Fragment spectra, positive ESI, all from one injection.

{"Title": "S1", "Pepmass": 246.1331, "ChargeState": "1+", "mz_array": [85.0283,86.0963,87.0314,88.0392,98.0962,99.0438,108.0442,114.0548,131.0574,154.0497,164.1067,182.1172,200.1277,201.1311,210.1120,218.1383,228.1226,246.1331], "intensity_array": [4,30,12,5,7,3,4,5,24,4,4,24,100,4,4,11,38,28], "annotation": ["C4H5O2+ (loss of C7H15NO3)","C5H12N+ (loss of C6H8O5)","","C3H6NO2+ (loss of C8H14O3)","C6H12N+ (loss of C5H8O5)","","","C5H8NO2+ (loss of C6H12O3)","","","C10H14NO+ (loss of CH6O4)","C10H16NO2+ (loss of CH2O2 + H2O)","C10H18NO3+ (loss of CH2O2)","","","C10H20NO4+ (loss of CO)","C11H18NO4+ (loss of H2O)","C11H20NO5+ (precursor)"]}
Assignment: Composition C11H20NO5+; not identified further. Observed at 0.4 min.

{"Title": "S2", "Pepmass": 127.0500, "ChargeState": "1+", "mz_array": [54.0342,56.0498,82.0287,82.0651,84.0443,109.0394,110.0234,111.0268,127.0499], "intensity_array": [1,2,2,2,11,8,32,1,100], "annotation": ["C3H4N+ (loss of C2H3NO2)","C3H6N+ (loss of C2HNO2)","C4H4NO+ (loss of CH3NO)","","C4H6NO+ (loss of HNCO)","C5H5N2O+ (loss of H2O)","C5H4NO2+ (loss of NH3)","","C5H7N2O2+ (precursor)"]}
Assignment: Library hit: Thymine; C5H6N2O2; [M+H]+; Cc1cnc(O)nc1O. Regioisomers cannot be ruled out by MS2. Observed at 0.4 min.

{"Title": "S3", "Pepmass": 218.1385, "ChargeState": "1+", "mz_array": [69.0702,70.0653,74.0602,84.0807,85.0283,86.0964,98.0963,116.0704,128.1066,129.1021,130.0860,144.0653,154.0858,172.0966,200.0909,200.1277,201.1312,218.1381], "intensity_array": [3,3,5,6,5,14,19,4,4,2,4,3,3,5,4,100,5,7], "annotation": ["","","C3H8NO+ (loss of C7H12O3)","C5H10N+ (loss of C5H10O4)","C4H5O2+ (loss of C6H15NO2)","C5H12N+ (loss of C5H8O4)","C6H12N+ (loss of C4H8O4)","C5H10NO2+ (loss of C5H10O2)","C7H14NO+ (loss of C3H6O3)","","C6H12NO2+ (loss of C4H8O2)","","","C8H14NO3+ (loss of C2H6O)","","C10H18NO3+ (loss of H2O)","","C10H20NO4+ (precursor)"]}
Assignment: Composition C10H20NO4+; not identified further. Observed at 0.4 min.

{"Title": "S4", "Pepmass": 196.0965, "ChargeState": "1+", "mz_array": [55.0547,59.0494,70.0653,83.0491,84.0808,87.0440,96.0442,101.0595,110.0600,125.0705,150.0543,150.0906,152.0701,177.1020,178.0497,178.0858,179.0810,196.0962], "intensity_array": [27,4,5,14,3,10,100,56,12,9,5,4,3,2,4,4,5,80], "annotation": ["C4H7+ (loss of C6H7NO3)","","C4H8N+ (loss of C6H6O3)","C5H7O+ (loss of C5H7NO2)","","C4H7O2+ (loss of C6H7NO)","C5H6NO+ (loss of C5H8O2)","C5H9O2+ (loss of C5H5NO)","C6H8NO+ (loss of C4H6O2)","","C8H8NO2+ (loss of C2H6O)","","","","","C10H12NO2+ (loss of H2O)","","C10H14NO3+ (precursor)"]}
Assignment: Composition C10H14NO3+; not identified further. Observed at 0.4 min.
Possible structures for C10H13NO3 [M+H]+ (probability): 5-(4-oxo-1-pyridinyl)pentanoic acid, O=C(O)CCCCn1ccc(=O)cc1: 14% | O=C([O-])CCCC[n+]1cccc(O)c1 (in silico): 3% | something else: 83%

{"Title": "S5", "Pepmass": 280.1387, "ChargeState": "1+", "mz_array": [70.0652,81.0335,84.0444,84.0807,88.0394,97.0282,128.0703,130.0859,154.0494,180.0656,190.0705,216.1232,225.1229,226.0708,235.1801,244.1175,262.0910,262.1280], "intensity_array": [14,33,12,100,18,13,63,48,20,18,43,25,27,14,12,41,19,48], "annotation": ["C4H8N+","C5H5O+ (loss of C6H17NO6)","C4H6NO+ (loss of C7H16O6)","C5H10N+ (loss of C6H12O7)","C3H6NO2+ (loss of C8H16O5)","C5H5O2+ (loss of C6H17NO5)","C6H10NO2+ (loss of C5H12O5)","C6H12NO2+ (loss of C5H10O5)","C7H8NO3+ (loss of C4H14O4)","C9H10NO3+ (loss of C2H12O4)","C7H12NO5+ (loss of C4H10O2)","C10H18NO4+ (loss of CH2O2 + H2O)","","","","C11H18NO5+ (loss of 2 H2O)","","C11H20NO6+ (loss of H2O)"]}
Assignment: Likely formula C11H21NO7 ([M+H]+, ion C11H22NO7+). Observed at 0.4 min.
Possible structures for C11H21NO7 [M+H]+ (probability): CC(C)C(NC(C=O)C(O)C(O)C(O)CO)C(=O)O: 9% | CC(C)C(NCC(=O)C(O)C(O)C(O)CO)C(=O)O: 9% | O=C(O)CCCCNCC(=O)C(O)C(O)C(O)CO: 3% | N-(1-deoxy-fructopyranos-1-yl)-valine betaine, CC(C)C(NCC1(O)OCC(O)C(O)C1O)C(=O)O: 3% | something else: 76%

{"Title": "S6", "Pepmass": 215.1388, "ChargeState": "1+", "mz_array": [55.0545,70.0653,72.0809,81.0333,84.0809,86.0964,100.0757,116.0704,126.0915,128.0700,136.0752,156.1011,168.1013,179.0810,197.0918,197.1278,198.1120,215.1384], "intensity_array": [4,51,48,4,14,8,6,100,7,4,5,4,14,8,7,8,66,50], "annotation": ["C4H7+ (loss of C6H12N2O3)","C4H8N+ (loss of C6H11NO3)","C4H10N+ (loss of C6H9NO3)","","C5H10N+ (loss of C5H9NO3)","C5H12N+ (loss of C5H7NO3)","C5H10NO+ (loss of C5H9NO2)","C5H10NO2+ (loss of C5H9NO)","C7H12NO+ (loss of C3H7NO2)","","C8H10NO+ (loss of C2H9NO2)","","C9H14NO2+ (loss of CH5NO)","","","C10H17N2O2+ (loss of H2O)","C10H16NO3+ (loss of NH3)","C10H19N2O3+ (precursor)"]}
Assignment: Likely formula C10H18N2O3 ([M+H]+, ion C10H19N2O3+). Observed at 0.4 min.
Possible structures for C10H18N2O3 [M+H]+ (probability): 1-(5-aminopentanoyl)pyrrolidine-2-carboxylic acid, NCCCCC(=O)N1CCCC1C(=O)O (in silico): 19% | something else: 81%

{"Title": "S7", "Pepmass": 212.0915, "ChargeState": "1+", "mz_array": [55.0547,70.0653,83.0490,84.0806,87.0439,101.0595,108.0443,110.0597,112.0391,126.0548,152.0706,166.0857,168.0647,193.0959,194.0793,195.0753,195.1123,212.0910], "intensity_array": [25,11,15,6,19,54,7,5,87,26,13,7,6,8,12,4,4,100], "annotation": ["C4H7+ (loss of C6H7NO4)","C4H8N+ (loss of C6H6O4)","C5H7O+ (loss of C5H7NO3)","C5H10N+ (loss of C5H4O4)","C4H7O2+ (loss of C6H7NO2)","C5H9O2+ (loss of C5H5NO2)","C6H6NO+ (loss of C4H8O3)","C6H8NO+ (loss of C4H6O3)","C5H6NO2+ (loss of C5H8O2)","C6H8NO2+ (loss of C4H6O2)","C8H10NO2+ (loss of C2H4O2)","C9H12NO2+ (loss of CH2O2)","C8H10NO3+ (loss of C2H4O)","","","","","C10H14NO4+ (precursor)"]}
Assignment: Likely formula C10H13NO4 ([M+H]+, ion C10H14NO4+). Observed at 0.4 min.

{"Title": "S8", "Pepmass": 272.1100, "ChargeState": "1+", "mz_array": [70.0653,72.0808,81.0332,84.0807,85.0281,86.0960,89.0414,97.0278,112.0752,116.0705,126.0542,164.1057,166.0858,169.1335,173.0915,175.1187,255.1341,272.1091], "intensity_array": [32,4,7,17,3,7,7,3,3,14,3,7,7,3,4,3,7,100], "annotation": ["C4H8N+","C4H10N+","C5H5O+ (loss of C5H14NNaO5)","C5H10N+ (loss of C5H9NaO6)","C4H5O2+ (loss of C6H14NNaO4)","C5H12N+ (loss of C5H7NaO6)","","C5H5O2+ (loss of C5H14NNaO4)","C6H10NO+ (loss of C4H9NaO5)","C5H10NO2+ (loss of C5H9NaO4)","C6H8NO2+ (loss of C4H11NaO4)","","C9H12NO2+ (loss of CH7NaO4)","","","","","C10H19NNaO6+ (precursor)"]}
Assignment: Composition C10H19NNaO6+; not identified further. This ion alone may not settle the call. Observed at 0.4 min.

{"Title": "S9", "Pepmass": 255.1332, "ChargeState": "1+", "mz_array": [70.0653,84.0808,110.0711,125.0709,126.0548,130.0861,133.0314,137.0455,137.0706,139.0498,168.0651,185.0910,195.1484,197.1284,210.1119,237.0865,237.1233,255.1341], "intensity_array": [21,43,12,12,19,13,13,8,14,26,7,29,37,19,7,14,16,100], "annotation": ["C4H8N+ (loss of C8H11NO4)","C5H10N+ (loss of C7H9NO4)","","C6H9N2O+ (loss of C6H10O3)","C6H8NO2+ (loss of C6H11NO2)","C6H12NO2+ (loss of C6H7NO2)","","","C7H9N2O+ (loss of C5H10O3)","C6H7N2O2+ (loss of C6H12O2)","C8H10NO3+ (loss of C4H9NO)","C8H13N2O3+ (loss of C4H6O)","","C10H17N2O2+ (loss of C2H2O2)","C11H16NO3+ (loss of CH3NO)","","C12H17N2O3+ (loss of H2O)","C12H19N2O4+ (precursor)"]}
Assignment: Best ion formula, uncertain: C12H19N2O4+. Observed at 0.5 min.

{"Title": "S10", "Pepmass": 172.0966, "ChargeState": "1+", "mz_array": [69.0701,70.0653,72.0446,72.0809,76.0394,84.0444,84.0808,86.0601,86.0964,89.0708,112.0755,126.0546,126.0913,128.1068,130.0860,143.1179,154.0861,172.0965], "intensity_array": [73,16,20,65,52,17,16,13,100,23,14,19,44,13,15,12,17,51], "annotation": ["C5H9+ (loss of C3H5NO3)","C4H8N+ (loss of C4H6O3)","C3H6NO+ (loss of C5H8O2)","C4H10N+ (loss of C4H4O3)","C2H6NO2+ (loss of C6H8O)","C4H6NO+ (loss of C4H8O2)","C5H10N+ (loss of C3H4O3)","C4H8NO+ (loss of C4H6O2)","C5H12N+ (loss of C3H2O3)","","C6H10NO+ (loss of C2H4O2)","C6H8NO2+ (loss of C2H6O)","C7H12NO+ (loss of CH2O2)","C7H14NO+ (loss of CO2)","C6H12NO2+ (loss of C2H2O)","","C8H12NO2+ (loss of H2O)","C8H14NO3+ (precursor)"]}
Assignment: Composition C8H14NO3+; not identified further. Observed at 0.5 min.

{"Title": "S11", "Pepmass": 199.1437, "ChargeState": "1+", "mz_array": [70.0653,72.0809,98.0962,135.0911,137.1070,138.0785,139.0862,140.0703,140.1065,151.0863,151.1226,153.1380,154.0858,154.1225,163.0862,181.0984,181.1331,199.1436], "intensity_array": [5,13,5,4,18,5,13,5,3,6,20,3,3,9,4,5,67,100], "annotation": ["C4H8N+ (loss of C6H11NO2)","C4H10N+ (loss of C6H9NO2)","C6H12N+ (loss of C4H7NO2)","C8H11N2+ (loss of C2H8O2)","C8H13N2+ (loss of C2H6O2)","","C7H11N2O+ (loss of C3H8O)","C7H10NO2+ (loss of C3H9N)","C8H14NO+ (loss of C2H5NO)","C8H11N2O+ (loss of C2H8O)","C9H15N2+ (loss of CH4O2)","C9H17N2+ (loss of CH2O2)","C8H12NO2+ (loss of C2H7N)","C9H16NO+ (loss of CH3NO)","","","C10H17N2O+ (loss of H2O)","C10H19N2O2+ (precursor)"]}
Assignment: Composition C10H19N2O2+; not identified further. Observed at 0.5 min.

{"Title": "S12", "Pepmass": 298.1274, "ChargeState": "1+", "mz_array": [87.0313,91.0539,120.0806,130.0649,131.0575,132.0806,144.0806,156.0806,166.0860,178.0858,198.0912,216.1019,234.1121,235.1163,244.0959,252.1217,262.1068,280.1172], "intensity_array": [8,16,53,11,17,33,13,14,14,9,12,18,100,8,8,13,76,77], "annotation": ["","C7H7+","C8H10N+ (loss of C6H10O6)","C9H8N+ (loss of C5H12O6)","","C9H10N+ (loss of C5H10O6)","C10H10N+ (loss of C4H10O6)","C11H10N+ (loss of C3H10O6)","C9H12NO2+ (loss of C5H8O4)","C10H12NO2+ (loss of C4H8O4)","C13H12NO+ (loss of CH8O5)","C13H14NO2+ (loss of CH6O4)","C13H16NO3+ (loss of CH2O2 + H2O)","","C14H14NO3+ (loss of 3 H2O)","C13H18NO4+ (loss of CH2O2)","C14H16NO4+ (loss of 2 H2O)","C14H18NO5+ (loss of H2O)"]}
Assignment: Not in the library, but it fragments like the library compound (O=CC(NC(Cc1ccccc1)C(=O)O)C(O)C(O)C(O)CO) offset by -30.0106 = -CH2O. So [M+H]+ of C14H19NO6. Treat the relationship as a lead only. Observed at 0.5 min.

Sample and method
Organism: Mus musculus
Acquired on: Q Exactive
Sample metadata: latitude and longitude as deposited: 42.06 N, 87.67 W; treatment: BBS (control); sleep: ad libitum; strain: C57BL/6N; time: necropsy; material: stool; method: C18 reverse phase, positive mode, Q Exactive; extract: methanol-water (1:1)
Title: ONR Primary - Stool
